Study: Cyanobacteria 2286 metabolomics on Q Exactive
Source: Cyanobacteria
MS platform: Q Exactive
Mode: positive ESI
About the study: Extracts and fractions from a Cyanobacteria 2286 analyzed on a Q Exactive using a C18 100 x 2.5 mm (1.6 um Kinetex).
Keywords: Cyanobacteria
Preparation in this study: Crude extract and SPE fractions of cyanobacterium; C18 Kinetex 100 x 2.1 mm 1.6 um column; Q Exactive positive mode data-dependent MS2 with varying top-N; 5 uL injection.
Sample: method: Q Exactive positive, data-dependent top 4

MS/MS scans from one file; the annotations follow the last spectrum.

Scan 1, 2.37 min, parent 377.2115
361.9568: 57
283.1544: 87
269.1367: 68
207.0996: 471 "C8H11N6O+"
177.0889: 999 "C7H9N6+"
163.0728: 449 "C6H7N6+"
119.0974: 53
74.9549: 48
63.0058: 48
Scan 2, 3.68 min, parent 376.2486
376.2495: 999 "C22H34NO4+ (precursor)"
362.6947: 65
353.2780: 70
146.1180: 552 "C7H16NO2+"
123.0813: 193 "C8H11O+"
107.0493: 88 "C7H7O+"
97.0654: 212 "C6H9O+"
95.0860: 95 "C7H11+"
91.0548: 78 "C7H7+"
87.0443: 423 "C4H7O2+"
81.0705: 71 "C6H9+"
79.0550: 101 "C6H7+"
67.0547: 55 "C5H7+"
65.0392: 150 "C5H5+"
61.9914: 63
60.0816: 249 "C3H10N+"
57.0343: 75 "C3H5O+"
Scan 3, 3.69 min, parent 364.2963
364.2966: 999 "C21H38N3O2+ (precursor)"
324.9366: 72
128.1189: 127 "C6H14N3+"
91.8646: 75
81.0705: 229 "C6H9+"
79.0548: 74 "C6H7+"
70.0658: 52 "C4H8N+"
60.0564: 263
Scan 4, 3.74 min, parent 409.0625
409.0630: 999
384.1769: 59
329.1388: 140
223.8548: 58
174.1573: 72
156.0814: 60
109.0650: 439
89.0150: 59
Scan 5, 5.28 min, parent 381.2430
381.2440: 999 "C25H33O3+ (precursor)"
221.1545: 47 "C14H21O2+"
201.1278: 50 "C14H17O+"
183.1175: 70 "C14H15+"
175.1127: 40 "C12H15O+"
173.0968: 197 "C12H13O+"
169.1018: 56 "C13H13+"
165.0927: 52
161.0967: 76 "C11H13O+"
159.1175: 40 "C12H15+"
157.1019: 72 "C12H13+"
151.0759: 97 "C9H11O2+"
147.0809: 102 "C10H11O+"
145.1016: 125 "C11H13+"
143.0860: 83 "C11H11+"
133.1014: 50 "C10H13+"
131.0858: 73 "C10H11+"
123.0807: 40 "C8H11O+"
119.0859: 73 "C9H11+"
109.0651: 45 "C7H9O+"
107.0860: 57 "C8H11+"
105.0702: 124 "C8H9+"
95.0494: 154 "C6H7O+"
93.0702: 56 "C7H9+"
91.0544: 42 "C7H7+"
81.0702: 47 "C6H9+"
79.0546: 39 "C6H7+"
57.0705: 59 "C4H9+"

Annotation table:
1 (377.2115): C14H28N6O6, seen as [M+H]+; assigned to COCN(CO)c1nc(N(COC)COC)nc(N(COC)COC)n1.
Ranked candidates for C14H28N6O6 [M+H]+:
  COCN(CO)c1nc(N(COC)COC)nc(N(COC)COC)n1: 0.93
  none of these: 0.07
2 (376.2486): Ion formula probably C22H34NO4+. Confidence 0.83.
3 (364.2963): Ion formula C21H38N3O2+; adduct and structure open. Likely class: Prenol lipids.
4 (409.0625): No annotation.
5 (381.2430): Ion formula C25H33O3+; adduct and structure open.
